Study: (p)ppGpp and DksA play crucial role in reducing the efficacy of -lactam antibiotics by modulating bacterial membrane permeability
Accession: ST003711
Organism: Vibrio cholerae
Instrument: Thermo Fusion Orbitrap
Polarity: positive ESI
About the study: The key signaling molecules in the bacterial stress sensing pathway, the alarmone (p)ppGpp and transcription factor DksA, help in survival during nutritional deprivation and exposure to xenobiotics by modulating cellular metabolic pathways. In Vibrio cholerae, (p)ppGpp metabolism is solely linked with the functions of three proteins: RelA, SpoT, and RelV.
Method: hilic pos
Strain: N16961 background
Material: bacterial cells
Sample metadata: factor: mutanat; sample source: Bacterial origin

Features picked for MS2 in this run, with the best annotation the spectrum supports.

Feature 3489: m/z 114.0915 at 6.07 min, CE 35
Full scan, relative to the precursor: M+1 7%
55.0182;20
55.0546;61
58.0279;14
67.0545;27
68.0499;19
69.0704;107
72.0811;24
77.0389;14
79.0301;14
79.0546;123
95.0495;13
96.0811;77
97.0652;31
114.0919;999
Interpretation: Ion formula C6H12NO+; adduct and structure open. Confidence 1.00.

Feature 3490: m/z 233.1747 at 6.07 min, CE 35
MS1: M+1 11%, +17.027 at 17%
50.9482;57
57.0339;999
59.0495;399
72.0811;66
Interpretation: Fragments: 59.0495 C3H7O+, 57.0339 C3H5O+. Ion formula C12H25O4+; adduct and structure open. Confidence 0.90.
Structure candidates, most likely first: Tetrapropylene glycol, CC(O)COC(C)COC(C)COC(C)CO as [M+H-H2O]+ (4%) | CC(O)COC(C)COCC(C)OCC(C)O as [M+H-H2O]+ (3%) | CC=COCC(C)OCC(C)OCC(C)O as [M+H]+ (3%) | other (90%)

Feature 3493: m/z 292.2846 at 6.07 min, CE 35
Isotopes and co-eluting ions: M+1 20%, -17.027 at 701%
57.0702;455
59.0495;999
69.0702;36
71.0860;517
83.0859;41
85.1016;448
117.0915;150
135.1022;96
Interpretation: C16H38NO3+; most likely C16H34O3 as [M+NH4]+. No structure assigned. Confidence 0.95.

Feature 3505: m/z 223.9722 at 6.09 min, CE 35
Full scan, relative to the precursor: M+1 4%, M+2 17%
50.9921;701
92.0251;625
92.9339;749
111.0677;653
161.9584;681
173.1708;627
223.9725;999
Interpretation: No annotation.

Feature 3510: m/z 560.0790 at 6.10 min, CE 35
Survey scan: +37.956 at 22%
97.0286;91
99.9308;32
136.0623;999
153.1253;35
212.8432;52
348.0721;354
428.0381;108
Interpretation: Main product ions: 136.0623 C5H6N5+, 97.0286 C5H5O2+. Adenosine 5'-diphosphoribose, Nc1ncnc2c1ncn2C1OC(COP(=O)(O)OP(=O)(O)OCC(O)C(O)C(O)C=O)C(O)C1O or a close isomer (C15H23N5O14P2, [M+H]+). Class: Purine nucleotides. Confidence 0.99.
Structure candidates for C15H23N5O14P2 [M+H]+, most likely first: Adenosine 5'-diphosphoribose, Nc1ncnc2c1ncn2C1OC(COP(=O)(O)OP(=O)(O)OCC2OC(O)C(O)C2O)C(O)C1O (13%) | other (87%)

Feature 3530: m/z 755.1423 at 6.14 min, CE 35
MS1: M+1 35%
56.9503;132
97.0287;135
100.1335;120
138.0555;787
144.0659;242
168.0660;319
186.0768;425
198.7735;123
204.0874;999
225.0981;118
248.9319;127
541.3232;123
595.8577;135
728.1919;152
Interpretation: Fragments: 204.0874 C8H14NO5+, 186.0768 C8H12NO4+, 168.0660 C8H10NO3+, 144.0659 C6H10NO3+, 138.0555 C7H8NO2+, 97.0287 C5H5O2+. Level 4: C22H36N4O21P2 | [M+H]+.

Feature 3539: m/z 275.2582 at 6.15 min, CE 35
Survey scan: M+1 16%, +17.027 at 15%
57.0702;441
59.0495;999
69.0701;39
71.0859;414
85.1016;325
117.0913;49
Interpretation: Fragments: 71.0859 C5H11+, 59.0495 C3H7O+, 57.0702 C4H9+. C16H35O3+; most likely C16H34O3 as [M+H]+. No structure assigned. Confidence 0.99.
Structure candidates for C16H34O3 [M+H]+, most likely first: 1-(1-decoxypropan-2-yloxy)propan-2-ol, CCCCCCCCCCOCC(C)OCC(C)O (11%) | CC(C)CCCC(C)CCOCC(C)OCC(C)O (in silico) (8%) | other (81%)

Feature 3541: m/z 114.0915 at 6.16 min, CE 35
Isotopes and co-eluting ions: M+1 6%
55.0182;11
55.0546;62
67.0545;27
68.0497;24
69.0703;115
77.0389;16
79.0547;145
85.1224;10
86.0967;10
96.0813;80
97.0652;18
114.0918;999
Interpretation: Assigned ions: 96.0813 C6H10N+, 79.0547 C6H7+, 69.0703 C5H9+, 68.0497 C4H6N+, 67.0545 C5H7+, 55.0546 C4H7+. Ion formula C6H12NO+; adduct and structure open. Confidence 1.00.

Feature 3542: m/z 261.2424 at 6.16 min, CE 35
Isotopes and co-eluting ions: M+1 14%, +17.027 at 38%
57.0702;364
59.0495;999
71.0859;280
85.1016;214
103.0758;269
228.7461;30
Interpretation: Peaks explained: 103.0758 C5H11O2+, 71.0859 C5H11+, 59.0495 C3H7O+, 57.0702 C4H9+. C15H33O3+; most likely C15H32O3 as [M+H]+. No structure assigned. Class: Organooxygen compounds. Confidence 0.97.
Structure candidates for C15H32O3 [M+H]+, most likely first: 1-[2-(2-methoxyethoxy)ethoxy]decane, CCCCCCCCCCOCCOCCOC (45%) | other (55%)

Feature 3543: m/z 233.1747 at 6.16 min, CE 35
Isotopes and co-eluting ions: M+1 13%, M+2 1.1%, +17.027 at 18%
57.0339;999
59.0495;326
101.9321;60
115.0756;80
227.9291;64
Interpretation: Main product ions: 115.0756 C6H11O2+, 59.0495 C3H7O+, 57.0339 C3H5O+. C12H25O4+; most likely C12H24O4 as [M+H]+. No structure assigned. Confidence 0.92.

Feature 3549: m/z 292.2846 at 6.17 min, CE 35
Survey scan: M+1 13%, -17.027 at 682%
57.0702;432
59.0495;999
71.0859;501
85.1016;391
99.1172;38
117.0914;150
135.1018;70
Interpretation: Fragment formulas: 71.0859 C5H11+, 59.0495 C3H7O+, 57.0702 C4H9+. C16H38NO3+; most likely C16H34O3 as [M+NH4]+. No structure assigned. Confidence 0.95.

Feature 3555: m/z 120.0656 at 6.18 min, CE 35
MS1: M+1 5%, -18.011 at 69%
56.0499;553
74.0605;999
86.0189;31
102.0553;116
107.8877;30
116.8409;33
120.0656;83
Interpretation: Ion formula C4H10NO3+; adduct and structure open. Class: Carboxylic acids and derivatives. Confidence 1.00.

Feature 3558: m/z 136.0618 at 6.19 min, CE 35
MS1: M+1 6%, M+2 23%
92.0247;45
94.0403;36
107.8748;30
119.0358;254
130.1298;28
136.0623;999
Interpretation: Ion formula C5H6N5+; adduct and structure open. May be an in-source fragment. Confidence 1.00.

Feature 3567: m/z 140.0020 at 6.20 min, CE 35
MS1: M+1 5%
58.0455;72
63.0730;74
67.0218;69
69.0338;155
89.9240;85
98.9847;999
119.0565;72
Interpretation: No confident match or formula.

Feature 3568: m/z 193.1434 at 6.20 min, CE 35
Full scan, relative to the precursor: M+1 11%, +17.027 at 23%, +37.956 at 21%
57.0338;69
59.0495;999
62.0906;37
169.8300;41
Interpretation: Ion formula C9H21O4+; adduct and structure open. Confidence 0.98.
Structure candidates for C9H20O4 [M+H]+, most likely first: 2-[2-(2-hydroxypropoxy)propoxy]propan-1-ol, CC(O)COC(C)COC(C)CO (30%) | CC(CO)OCCCOCCCO (in silico) (3%) | other (67%)

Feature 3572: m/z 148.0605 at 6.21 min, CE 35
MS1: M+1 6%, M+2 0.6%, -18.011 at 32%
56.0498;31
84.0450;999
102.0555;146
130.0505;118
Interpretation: Neutral formula C5H9NO4 ([M+H]+); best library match glutamic acid, SMILES NC(CCC(=O)O)C(=O)O. A positional isomer or stereoisomer could give the same spectrum. (Carboxylic acids and derivatives)

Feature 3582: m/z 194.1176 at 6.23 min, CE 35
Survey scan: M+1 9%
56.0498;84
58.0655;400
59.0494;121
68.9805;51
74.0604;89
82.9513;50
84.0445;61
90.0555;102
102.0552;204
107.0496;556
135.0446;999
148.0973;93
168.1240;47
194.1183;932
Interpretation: Ion formula C11H16NO2+; adduct and structure open. Confidence 1.00.

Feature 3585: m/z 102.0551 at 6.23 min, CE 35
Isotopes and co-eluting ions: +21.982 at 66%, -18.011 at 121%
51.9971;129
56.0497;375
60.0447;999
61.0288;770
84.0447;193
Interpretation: Peaks explained: 84.0447 C4H6NO+, 61.0288 C2H5O2+, 60.0447 C2H6NO+, 56.0497 C3H6N+. Ion formula C4H8NO2+; adduct and structure open. May be an in-source fragment. Confidence 1.00.

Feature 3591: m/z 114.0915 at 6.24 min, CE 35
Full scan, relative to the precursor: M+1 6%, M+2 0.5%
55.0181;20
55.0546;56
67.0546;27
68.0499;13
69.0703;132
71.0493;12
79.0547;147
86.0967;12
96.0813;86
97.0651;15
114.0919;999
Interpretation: Ion formula C6H12NO+; adduct and structure open. Confidence 1.00.

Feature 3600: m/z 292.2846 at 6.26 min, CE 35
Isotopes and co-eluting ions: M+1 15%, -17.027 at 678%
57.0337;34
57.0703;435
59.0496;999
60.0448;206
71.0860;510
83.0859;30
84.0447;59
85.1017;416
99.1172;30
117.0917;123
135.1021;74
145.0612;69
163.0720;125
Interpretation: Ion formula C16H38NO3+; adduct and structure open. Confidence 0.98.

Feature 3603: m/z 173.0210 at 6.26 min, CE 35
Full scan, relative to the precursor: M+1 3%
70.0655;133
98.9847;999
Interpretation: Unassigned.

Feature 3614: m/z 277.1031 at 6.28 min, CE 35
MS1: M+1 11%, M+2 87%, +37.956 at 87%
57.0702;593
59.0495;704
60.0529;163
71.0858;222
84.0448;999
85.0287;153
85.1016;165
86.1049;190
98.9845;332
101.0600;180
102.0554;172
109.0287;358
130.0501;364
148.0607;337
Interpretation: Assigned ions: 130.0501 C5H8NO3+, 84.0448 C4H6NO+, 59.0495 C3H7O+, 57.0702 C4H9+. C10H17N2O7+; most likely C10H16N2O7 as [M+H]+. No structure assigned. Class: Carboxylic acids and derivatives. Confidence 0.97.
Structure candidates for C10H16N2O7 [M+H]+, most likely first: .gamma.-Glutamyl-L-glutamic Acid, NC(CCC(=O)NC(CCC(=O)O)C(=O)O)C(=O)O (22%) | Glu-glu, NC(CCC(=O)O)C(=O)NC(CCC(=O)O)C(=O)O (8%) | other (70%)

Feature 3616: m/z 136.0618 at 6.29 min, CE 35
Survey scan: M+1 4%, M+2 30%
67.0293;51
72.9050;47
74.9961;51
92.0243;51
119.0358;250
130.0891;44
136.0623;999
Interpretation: Fragments: 119.0358 C5H3N4+, 92.0243 C4H2N3+. Ion formula C5H6N5+; adduct and structure open. May be an in-source fragment. Confidence 1.00.

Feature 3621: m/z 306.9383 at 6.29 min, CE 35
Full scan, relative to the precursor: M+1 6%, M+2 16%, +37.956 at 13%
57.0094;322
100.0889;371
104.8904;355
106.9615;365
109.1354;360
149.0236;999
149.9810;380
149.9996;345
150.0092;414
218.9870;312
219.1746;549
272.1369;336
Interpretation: Unknown.

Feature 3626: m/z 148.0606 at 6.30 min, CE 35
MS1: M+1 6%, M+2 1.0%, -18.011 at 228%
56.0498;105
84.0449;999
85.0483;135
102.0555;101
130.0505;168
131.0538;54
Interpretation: The precursor loses H2O (water) to 130.0505. C5H9NO4, seen as [M+H]+. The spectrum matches glutamic acid, NC(CCC(=O)O)C(=O)O (MSI level 2). Isomers are not excluded. (Carboxylic acids and derivatives) Co-elutes with 3614, which gives this ion as a fragment: possibly formed in the source.

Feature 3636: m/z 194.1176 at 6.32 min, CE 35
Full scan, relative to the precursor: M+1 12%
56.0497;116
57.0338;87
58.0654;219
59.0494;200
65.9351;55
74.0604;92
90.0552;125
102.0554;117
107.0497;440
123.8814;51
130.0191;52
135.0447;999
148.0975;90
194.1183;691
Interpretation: Assigned ions: 135.0447 C8H7O2+, 107.0497 C7H7O+, 59.0494 C3H7O+, 58.0654 C3H8N+. Ion formula C11H16NO2+; adduct and structure open. Confidence 1.00.
Structure candidates for C11H16NO2 [M]+, most likely first: (4-carboxyphenyl)methyl-trimethylazanium, C[N+](C)(C)Cc1ccc(C(=O)O)cc1 (33%) | other (67%)

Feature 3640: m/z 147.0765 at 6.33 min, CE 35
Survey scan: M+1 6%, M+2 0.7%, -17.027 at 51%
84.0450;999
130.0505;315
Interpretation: [M+H]+, C5H10N2O3, N=C(O)CCC(N)C(=O)O, Glutamine [level 2]

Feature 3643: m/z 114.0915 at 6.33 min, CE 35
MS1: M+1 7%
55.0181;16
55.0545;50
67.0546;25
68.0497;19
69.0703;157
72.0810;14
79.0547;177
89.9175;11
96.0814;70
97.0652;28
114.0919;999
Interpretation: Ion formula C6H12NO+; adduct and structure open. Confidence 1.00.

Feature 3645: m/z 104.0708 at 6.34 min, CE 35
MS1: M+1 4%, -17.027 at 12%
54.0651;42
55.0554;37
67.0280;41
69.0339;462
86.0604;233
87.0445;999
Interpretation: Ion formula C4H10NO2+; adduct and structure open. Confidence 1.00.

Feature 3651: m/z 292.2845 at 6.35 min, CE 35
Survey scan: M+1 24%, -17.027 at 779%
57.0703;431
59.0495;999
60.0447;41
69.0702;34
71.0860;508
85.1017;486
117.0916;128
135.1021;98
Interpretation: C16H38NO3+; most likely C16H34O3 as [M+NH4]+. No structure assigned. Confidence 0.95.

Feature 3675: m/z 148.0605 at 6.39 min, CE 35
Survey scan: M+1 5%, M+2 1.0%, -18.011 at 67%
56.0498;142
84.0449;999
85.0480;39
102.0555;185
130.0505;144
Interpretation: Assigned ions: 130.0505 C5H8NO3+, 102.0555 C4H8NO2+, 84.0449 C4H6NO+. C5H9NO4, seen as [M+H]+; assigned to glutamic acid, NC(CCC(=O)O)C(=O)O. Class: Carboxylic acids and derivatives. Confidence 0.94.
Structure candidates for C5H9NO4 [M+H]+, most likely first: glutamic acid, NC(CCC(=O)O)C(=O)O (94%) | other (6%)

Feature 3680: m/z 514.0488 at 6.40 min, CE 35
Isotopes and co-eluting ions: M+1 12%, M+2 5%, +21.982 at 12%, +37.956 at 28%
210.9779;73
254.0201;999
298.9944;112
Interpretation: Unknown.

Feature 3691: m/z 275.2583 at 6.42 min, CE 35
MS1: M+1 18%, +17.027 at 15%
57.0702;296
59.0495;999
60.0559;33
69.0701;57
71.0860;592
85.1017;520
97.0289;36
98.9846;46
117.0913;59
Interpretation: Main product ions: 117.0913 C6H13O2+, 85.1017 C6H13+, 71.0860 C5H11+, 69.0701 C5H9+, 59.0495 C3H7O+, 57.0702 C4H9+. C16H35O3+; most likely C16H34O3 as [M+H]+. No structure assigned. Confidence 0.99.
Structure candidates for C16H34O3 [M+H]+, most likely first: 1-(1-decoxypropan-2-yloxy)propan-2-ol, CCCCCCCCCCOCC(C)OCC(C)O (11%) | CC(C)CCCC(C)CCOCC(C)OCC(C)O (in silico) (8%) | other (81%)
